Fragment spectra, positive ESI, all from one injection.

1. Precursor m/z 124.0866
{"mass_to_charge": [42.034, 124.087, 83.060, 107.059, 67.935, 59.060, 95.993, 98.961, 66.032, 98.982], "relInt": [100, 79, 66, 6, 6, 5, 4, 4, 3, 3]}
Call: Composition C6H10N3+; not identified further. (p = 1.00). RT = 9.7 min.
Peaks: 42.034: C2H4N+ loss of C4H6N2 | 59.060: C2H7N2+ loss of C4H3N | 83.060: C4H7N2+ loss of C2H3N | 124.087: C6H10N3+ (precursor)

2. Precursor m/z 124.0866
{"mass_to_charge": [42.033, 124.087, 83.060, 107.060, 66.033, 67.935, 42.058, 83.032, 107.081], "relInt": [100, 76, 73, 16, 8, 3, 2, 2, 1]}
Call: Composition C6H10N3+; not identified further. (p = 1.00). RT = 9.3 min.
Peaks: 42.033: C2H4N+ loss of C4H6N2 | 66.033: C4H4N+ loss of C2H6N2 | 83.060: C4H7N2+ loss of C2H3N | 107.060: C6H7N2+ loss of NH3 | 124.087: C6H10N3+ (precursor)

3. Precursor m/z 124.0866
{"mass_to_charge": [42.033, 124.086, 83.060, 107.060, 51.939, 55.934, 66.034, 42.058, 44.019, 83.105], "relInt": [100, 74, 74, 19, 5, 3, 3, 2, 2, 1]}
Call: Composition C6H10N3+; not identified further. (p = 1.00). RT = 9.6 min.
Peaks: 42.033: C2H4N+ loss of C4H6N2 | 83.060: C4H7N2+ loss of C2H3N | 107.060: C6H7N2+ loss of NH3 | 124.086: C6H10N3+ (precursor)

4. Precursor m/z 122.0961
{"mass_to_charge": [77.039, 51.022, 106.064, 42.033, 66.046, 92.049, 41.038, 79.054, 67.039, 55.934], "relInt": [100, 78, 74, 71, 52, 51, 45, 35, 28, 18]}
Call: Likely formula C8H11N ([M+H]+, ion C8H12N+). Likely class: Pyridines and derivatives. (p = 0.95). RT = 9.1 min.
Chance of each structure for C8H11N [M+H]+: 0.09 2,4,6-Trimethylpyridine, Cc1cc(C)nc(C)c1 | 0.07 2,3,6-trimethylpyridine, Cc1ccc(C)c(C)n1 | 0.05 2,4,5-trimethylpyridine, Cc1cc(C)c(C)cn1 | 0.04 2,3,5-Trimethylpyridine, Cc1cnc(C)c(C)c1 | 0.75 something else
Peaks: 41.038: C3H5+ loss of C5H7N | 42.033: C2H4N+ loss of C6H8 | 51.022: C4H3+ loss of C4H9N | 77.039: C6H5+ loss of C2H7N | 79.054: C6H7+ loss of C2H5N | 92.049: C6H6N+ loss of C2H6 | 106.064: C7H8N+ loss of CH4

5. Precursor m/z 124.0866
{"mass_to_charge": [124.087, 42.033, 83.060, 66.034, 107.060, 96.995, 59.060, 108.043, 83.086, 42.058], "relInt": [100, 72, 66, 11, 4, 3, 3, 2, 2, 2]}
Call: Composition C6H10N3+; not identified further. (p = 0.98). RT = 9.6 min.
Peaks: 42.033: C2H4N+ loss of C4H6N2 | 66.034: C4H4N+ loss of C2H6N2 | 83.060: C4H7N2+ loss of C2H3N | 107.060: C6H7N2+ loss of NH3 | 124.087: C6H10N3+ (precursor)

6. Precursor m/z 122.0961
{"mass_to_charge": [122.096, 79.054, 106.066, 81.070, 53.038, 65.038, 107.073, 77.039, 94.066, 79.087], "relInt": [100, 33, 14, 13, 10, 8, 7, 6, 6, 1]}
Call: Composition C8H12N+; not identified further. Likely class: Pyridines and derivatives. (p = 1.00). RT = 9.7 min.
Peaks: 53.038: C4H5+ loss of C4H7N | 65.038: C5H5+ loss of C3H7N | 77.039: C6H5+ loss of C2H7N | 79.054: C6H7+ loss of C2H5N | 81.070: C6H9+ loss of C2H3N | 94.066: C6H8N+ loss of C2H4 | 106.066: C7H8N+ loss of CH4 | 107.073: C7H9N+• | 122.096: C8H12N+ (precursor)

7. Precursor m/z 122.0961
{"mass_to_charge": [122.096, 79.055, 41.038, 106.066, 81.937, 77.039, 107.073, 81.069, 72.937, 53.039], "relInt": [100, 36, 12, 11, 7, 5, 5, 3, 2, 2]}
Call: Likely formula C8H11N ([M+H]+, ion C8H12N+). Likely class: Pyridines and derivatives. (p = 0.96). RT = 9.8 min.
Chance of each structure for C8H11N [M+H]+: 0.48 2,4,6-Trimethylpyridine, Cc1cc(C)nc(C)c1 | 0.06 2,3,6-trimethylpyridine, Cc1ccc(C)c(C)n1 | 0.46 something else
Peaks: 41.038: C3H5+ loss of C5H7N | 53.039: C4H5+ loss of C4H7N | 77.039: C6H5+ loss of C2H7N | 79.055: C6H7+ loss of C2H5N | 81.069: C6H9+ loss of C2H3N | 106.066: C7H8N+ loss of CH4 | 107.073: C7H9N+• | 122.096: C8H12N+ (precursor)

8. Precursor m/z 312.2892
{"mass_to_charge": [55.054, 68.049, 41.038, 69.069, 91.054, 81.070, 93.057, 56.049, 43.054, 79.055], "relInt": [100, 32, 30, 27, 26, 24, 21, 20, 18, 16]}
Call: Likely formula C19H37NO2 ([M+H]+, ion C19H38NO2+). (p = 0.89). RT = 9.6 min.
Peaks: 41.038: C3H5+ | 43.054: C3H7+ | 55.054: C4H7+ | 56.049: C3H6N+ | 68.049: C4H6N+ | 69.069: C5H9+ | 81.070: C6H9+ | 91.054: C7H7+ | 93.057: C6H7N+•

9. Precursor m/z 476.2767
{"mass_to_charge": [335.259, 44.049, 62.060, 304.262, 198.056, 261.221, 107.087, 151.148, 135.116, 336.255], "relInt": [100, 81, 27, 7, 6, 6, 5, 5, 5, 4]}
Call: Lipid: LPE 18:3 (C23H42NO7P, [M+H]+). Double-bond position and branching are not determined. RT = 9.9 min.
Peaks: 44.049: C2H6N+ | 62.060: C2H8NO+ | 135.116: C10H15+ | 151.148: C11H19+ | 261.221: C18H29O+ | 304.262: C20H34NO+ | 335.259: C21H35O3+

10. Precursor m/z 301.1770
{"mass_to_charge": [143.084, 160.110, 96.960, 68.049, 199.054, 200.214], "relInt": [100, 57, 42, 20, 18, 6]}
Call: No confident match or formula. RT = 9.3 min

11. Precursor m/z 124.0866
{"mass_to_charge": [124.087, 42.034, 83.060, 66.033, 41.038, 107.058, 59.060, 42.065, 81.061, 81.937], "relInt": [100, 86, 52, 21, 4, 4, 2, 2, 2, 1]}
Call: Composition C6H10N3+; not identified further. (p = 0.98). RT = 9.4 min.
Peaks: 41.038: C3H5+ loss of C3H5N3 | 42.034: C2H4N+ loss of C4H6N2 | 66.033: C4H4N+ loss of C2H6N2 | 83.060: C4H7N2+ loss of C2H3N | 124.087: C6H10N3+ (precursor)

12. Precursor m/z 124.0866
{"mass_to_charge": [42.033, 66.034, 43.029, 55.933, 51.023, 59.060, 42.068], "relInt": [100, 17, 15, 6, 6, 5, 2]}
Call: Likely formula C6H9N3 ([M+H]+, ion C6H10N3+). (p = 0.95). RT = 9.3 min.
Chance of each structure for C6H9N3 [M+H]+: 0.17 2,4,6-trimethyl-1,3,5-triazine, Cc1nc(C)nc(C)n1 | 0.05 2-amino-4,6-dimethylpyrimidine, Cc1cc(C)nc(N)n1 | 0.04 Cyanomethine, Cc1cc(N)nc(C)n1 | 0.74 something else
Peaks: 42.033: C2H4N+ loss of C4H6N2 | 51.023: C4H3+ loss of C2H7N3 | 59.060: C2H7N2+ loss of C4H3N | 66.034: C4H4N+ loss of C2H6N2

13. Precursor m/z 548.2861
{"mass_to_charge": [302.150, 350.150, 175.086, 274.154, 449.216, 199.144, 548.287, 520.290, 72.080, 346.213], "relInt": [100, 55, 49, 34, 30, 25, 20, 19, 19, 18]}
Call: Likely formula C30H37N5O5 ([M+H]+, ion C30H38N5O5+). Likely class: Carboxylic acids and derivatives. (p = 0.93). RT = 9.1 min.
Peaks: 72.080: C4H10N+ | 175.086: C10H11N2O+ | 199.144: C10H19N2O2+ | 274.154: C15H20N3O2+ | 302.150: C16H20N3O3+ | 449.216: C25H29N4O4+ loss of C5H9NO | 520.290: C29H38N5O4+ loss of CO | 548.287: C30H38N5O5+ (precursor)

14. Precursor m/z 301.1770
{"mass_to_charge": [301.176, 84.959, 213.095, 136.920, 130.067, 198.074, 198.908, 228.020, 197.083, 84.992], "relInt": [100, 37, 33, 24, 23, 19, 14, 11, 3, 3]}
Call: No annotation. RT = 9.3 min

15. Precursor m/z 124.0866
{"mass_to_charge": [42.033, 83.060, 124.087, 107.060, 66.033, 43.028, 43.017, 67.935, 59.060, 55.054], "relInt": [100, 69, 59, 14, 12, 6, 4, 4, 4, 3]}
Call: Composition C6H10N3+; not identified further. (p = 1.00). RT = 9.9 min.
Peaks: 42.033: C2H4N+ loss of C4H6N2 | 66.033: C4H4N+ loss of C2H6N2 | 83.060: C4H7N2+ loss of C2H3N | 107.060: C6H7N2+ loss of NH3 | 124.087: C6H10N3+ (precursor)

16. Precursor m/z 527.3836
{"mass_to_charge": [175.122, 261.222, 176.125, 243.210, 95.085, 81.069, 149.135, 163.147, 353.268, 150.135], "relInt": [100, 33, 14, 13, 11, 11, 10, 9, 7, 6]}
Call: No annotation. RT = 9.8 min

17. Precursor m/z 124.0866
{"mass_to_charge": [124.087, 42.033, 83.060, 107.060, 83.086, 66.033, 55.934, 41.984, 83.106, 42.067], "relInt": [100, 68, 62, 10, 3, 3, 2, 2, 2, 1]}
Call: Composition C6H10N3+; not identified further. (p = 1.00). RT = 9.1 min.
Peaks: 42.033: C2H4N+ loss of C4H6N2 | 66.033: C4H4N+ loss of C2H6N2 | 83.060: C4H7N2+ loss of C2H3N | 107.060: C6H7N2+ loss of NH3 | 124.087: C6H10N3+ (precursor)

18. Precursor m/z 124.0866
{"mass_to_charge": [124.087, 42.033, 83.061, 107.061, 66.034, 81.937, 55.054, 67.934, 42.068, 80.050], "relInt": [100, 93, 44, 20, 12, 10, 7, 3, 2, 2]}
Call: Composition C6H10N3+; not identified further. (p = 1.00). RT = 9.1 min.
Peaks: 42.033: C2H4N+ loss of C4H6N2 | 55.054: C4H7+ loss of C2H3N3 | 66.034: C4H4N+ loss of C2H6N2 | 83.061: C4H7N2+ loss of C2H3N | 107.061: C6H7N2+ loss of NH3 | 124.087: C6H10N3+ (precursor)

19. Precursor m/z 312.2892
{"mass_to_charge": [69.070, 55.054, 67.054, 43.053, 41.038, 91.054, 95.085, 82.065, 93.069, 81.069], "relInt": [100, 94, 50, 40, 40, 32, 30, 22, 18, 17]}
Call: Likely formula C19H37NO2 ([M+H]+, ion C19H38NO2+). (p = 0.93). RT = 9.5 min.
Peaks: 41.038: C3H5+ | 43.053: C3H7+ | 55.054: C4H7+ | 67.054: C5H7+ | 69.070: C5H9+ | 81.069: C6H9+ | 82.065: C5H8N+ | 91.054: C7H7+ | 93.069: C7H9+ | 95.085: C7H11+

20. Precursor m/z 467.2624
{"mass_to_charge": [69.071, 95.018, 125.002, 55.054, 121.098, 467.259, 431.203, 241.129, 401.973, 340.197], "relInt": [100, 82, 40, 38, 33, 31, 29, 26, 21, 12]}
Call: No annotation. RT = 9.7 min

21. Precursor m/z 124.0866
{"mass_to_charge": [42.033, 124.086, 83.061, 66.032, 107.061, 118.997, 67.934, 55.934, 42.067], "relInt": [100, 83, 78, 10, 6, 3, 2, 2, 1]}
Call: Composition C6H10N3+; not identified further. (p = 1.00). RT = 9.2 min.
Peaks: 42.033: C2H4N+ loss of C4H6N2 | 83.061: C4H7N2+ loss of C2H3N | 107.061: C6H7N2+ loss of NH3 | 124.086: C6H10N3+ (precursor)

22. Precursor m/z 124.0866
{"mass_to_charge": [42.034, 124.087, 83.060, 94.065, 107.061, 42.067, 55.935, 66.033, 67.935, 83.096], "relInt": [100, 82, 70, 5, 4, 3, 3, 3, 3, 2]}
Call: Composition C6H10N3+; not identified further. (p = 1.00). RT = 9.8 min.
Peaks: 42.034: C2H4N+ loss of C4H6N2 | 83.060: C4H7N2+ loss of C2H3N | 107.061: C6H7N2+ loss of NH3 | 124.087: C6H10N3+ (precursor)

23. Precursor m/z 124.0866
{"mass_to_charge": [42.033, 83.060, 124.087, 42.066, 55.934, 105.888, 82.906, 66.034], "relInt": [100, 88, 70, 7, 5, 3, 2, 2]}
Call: Composition C6H10N3+; not identified further. (p = 0.98). RT = 9.1 min.
Peaks: 42.033: C2H4N+ loss of C4H6N2 | 83.060: C4H7N2+ loss of C2H3N | 124.087: C6H10N3+ (precursor)

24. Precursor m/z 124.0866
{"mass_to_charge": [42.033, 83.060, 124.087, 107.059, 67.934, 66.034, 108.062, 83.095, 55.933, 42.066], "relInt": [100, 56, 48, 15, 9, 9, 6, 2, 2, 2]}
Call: Composition C6H10N3+; not identified further. (p = 1.00). RT = 9.5 min.
Peaks: 42.033: C2H4N+ loss of C4H6N2 | 66.034: C4H4N+ loss of C2H6N2 | 83.060: C4H7N2+ loss of C2H3N | 107.059: C6H7N2+ loss of NH3 | 124.087: C6H10N3+ (precursor)

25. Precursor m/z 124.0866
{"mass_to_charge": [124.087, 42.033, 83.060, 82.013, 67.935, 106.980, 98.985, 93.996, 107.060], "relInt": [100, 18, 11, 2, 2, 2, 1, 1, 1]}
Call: Composition C6H10N3+; not identified further. (p = 1.00). RT = 9.7 min.
Peaks: 42.033: C2H4N+ loss of C4H6N2 | 83.060: C4H7N2+ loss of C2H3N | 124.087: C6H10N3+ (precursor)

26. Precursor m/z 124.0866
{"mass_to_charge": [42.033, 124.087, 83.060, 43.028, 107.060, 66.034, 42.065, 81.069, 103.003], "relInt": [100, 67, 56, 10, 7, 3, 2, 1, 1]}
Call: Composition C6H10N3+; not identified further. (p = 1.00). RT = 9.6 min.
Peaks: 42.033: C2H4N+ loss of C4H6N2 | 83.060: C4H7N2+ loss of C2H3N | 107.060: C6H7N2+ loss of NH3 | 124.087: C6H10N3+ (precursor)

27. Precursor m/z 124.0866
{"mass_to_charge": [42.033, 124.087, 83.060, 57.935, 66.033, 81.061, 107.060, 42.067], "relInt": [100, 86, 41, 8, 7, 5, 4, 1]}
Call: Composition C6H10N3+; not identified further. (p = 0.98). RT = 9.8 min.
Peaks: 42.033: C2H4N+ loss of C4H6N2 | 66.033: C4H4N+ loss of C2H6N2 | 83.060: C4H7N2+ loss of C2H3N | 107.060: C6H7N2+ loss of NH3 | 124.087: C6H10N3+ (precursor)

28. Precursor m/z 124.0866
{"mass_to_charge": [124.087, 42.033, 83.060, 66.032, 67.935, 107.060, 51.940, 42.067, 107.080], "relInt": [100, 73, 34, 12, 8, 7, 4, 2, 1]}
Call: Composition C6H10N3+; not identified further. (p = 1.00). RT = 9.8 min.
Peaks: 42.033: C2H4N+ loss of C4H6N2 | 83.060: C4H7N2+ loss of C2H3N | 107.060: C6H7N2+ loss of NH3 | 124.087: C6H10N3+ (precursor)

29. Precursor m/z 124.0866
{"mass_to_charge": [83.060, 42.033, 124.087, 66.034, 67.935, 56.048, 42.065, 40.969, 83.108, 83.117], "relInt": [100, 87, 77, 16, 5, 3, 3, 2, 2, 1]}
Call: Composition C6H10N3+; not identified further. (p = 1.00). RT = 9.6 min.
Peaks: 42.033: C2H4N+ loss of C4H6N2 | 66.034: C4H4N+ loss of C2H6N2 | 83.060: C4H7N2+ loss of C2H3N | 124.087: C6H10N3+ (precursor)

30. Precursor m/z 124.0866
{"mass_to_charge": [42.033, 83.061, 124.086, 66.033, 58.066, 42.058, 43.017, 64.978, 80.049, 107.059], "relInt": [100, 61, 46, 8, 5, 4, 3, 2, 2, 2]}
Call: Composition C6H10N3+; not identified further. (p = 0.98). RT = 9.7 min.
Peaks: 42.033: C2H4N+ loss of C4H6N2 | 66.033: C4H4N+ loss of C2H6N2 | 83.061: C4H7N2+ loss of C2H3N | 124.086: C6H10N3+ (precursor)

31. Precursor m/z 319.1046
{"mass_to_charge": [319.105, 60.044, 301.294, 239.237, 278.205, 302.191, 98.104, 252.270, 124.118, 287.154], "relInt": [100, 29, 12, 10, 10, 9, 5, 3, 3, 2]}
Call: No annotation. RT = 9.4 min

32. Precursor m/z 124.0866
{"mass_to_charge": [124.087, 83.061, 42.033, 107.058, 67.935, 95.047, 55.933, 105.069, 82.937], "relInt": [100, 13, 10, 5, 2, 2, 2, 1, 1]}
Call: Composition C6H10N3+; not identified further. (p = 1.00). RT = 9.5 min.
Peaks: 42.033: C2H4N+ loss of C4H6N2 | 83.061: C4H7N2+ loss of C2H3N | 95.047: C4H5N3+• | 124.087: C6H10N3+ (precursor)

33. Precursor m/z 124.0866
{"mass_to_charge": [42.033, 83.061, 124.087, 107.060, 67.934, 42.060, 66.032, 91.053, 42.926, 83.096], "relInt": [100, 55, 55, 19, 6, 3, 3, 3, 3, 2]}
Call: Composition C6H10N3+; not identified further. (p = 1.00). RT = 9.3 min.
Peaks: 42.033: C2H4N+ loss of C4H6N2 | 83.061: C4H7N2+ loss of C2H3N | 107.060: C6H7N2+ loss of NH3 | 124.087: C6H10N3+ (precursor)

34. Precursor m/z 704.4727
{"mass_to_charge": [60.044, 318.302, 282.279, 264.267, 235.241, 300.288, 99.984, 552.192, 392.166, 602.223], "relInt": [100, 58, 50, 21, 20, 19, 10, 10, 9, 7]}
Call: Not annotated. RT = 9.3 min

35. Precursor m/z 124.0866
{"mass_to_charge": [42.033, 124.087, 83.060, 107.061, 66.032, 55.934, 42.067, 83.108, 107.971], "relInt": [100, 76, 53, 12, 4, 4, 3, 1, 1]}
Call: Composition C6H10N3+; not identified further. (p = 1.00). RT = 9.7 min.
Peaks: 42.033: C2H4N+ loss of C4H6N2 | 83.060: C4H7N2+ loss of C2H3N | 124.087: C6H10N3+ (precursor)

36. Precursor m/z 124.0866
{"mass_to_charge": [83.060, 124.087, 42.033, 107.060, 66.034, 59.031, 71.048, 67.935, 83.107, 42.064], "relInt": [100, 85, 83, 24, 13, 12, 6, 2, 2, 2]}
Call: Composition C6H10N3+; not identified further. (p = 1.00). RT = 9.2 min.
Peaks: 42.033: C2H4N+ loss of C4H6N2 | 66.034: C4H4N+ loss of C2H6N2 | 83.060: C4H7N2+ loss of C2H3N | 107.060: C6H7N2+ loss of NH3 | 124.087: C6H10N3+ (precursor)

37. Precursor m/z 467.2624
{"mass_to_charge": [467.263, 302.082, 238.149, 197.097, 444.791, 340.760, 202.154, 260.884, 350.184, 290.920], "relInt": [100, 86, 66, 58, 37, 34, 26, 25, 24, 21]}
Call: Not annotated. RT = 9.6 min

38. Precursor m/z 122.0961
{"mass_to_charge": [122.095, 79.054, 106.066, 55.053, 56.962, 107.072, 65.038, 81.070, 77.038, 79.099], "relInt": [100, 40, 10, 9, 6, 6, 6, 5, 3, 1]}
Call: Likely formula C8H11N ([M+H]+, ion C8H12N+). Likely class: Pyridines and derivatives. (p = 0.94). RT = 9.1 min.
Chance of each structure for C8H11N [M+H]+: 0.48 2,4,6-Trimethylpyridine, Cc1cc(C)nc(C)c1 | 0.06 2,3,6-trimethylpyridine, Cc1ccc(C)c(C)n1 | 0.46 something else
Peaks: 55.053: C4H7+ loss of C4H5N | 65.038: C5H5+ loss of C3H7N | 77.038: C6H5+ loss of C2H7N | 79.054: C6H7+ loss of C2H5N | 81.070: C6H9+ loss of C2H3N | 107.072: C7H9N+• | 122.095: C8H12N+ (precursor)

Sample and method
Organism or sample type: Aspergillus section Flavi
Mass spectrometer: Agilent Quadrupole Time-of-Flight LC/MS
Extract: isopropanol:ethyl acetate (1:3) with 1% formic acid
Time: 7 days
Material: agar culture plugs
Medium: Czapek yeast agar (CYA)
Data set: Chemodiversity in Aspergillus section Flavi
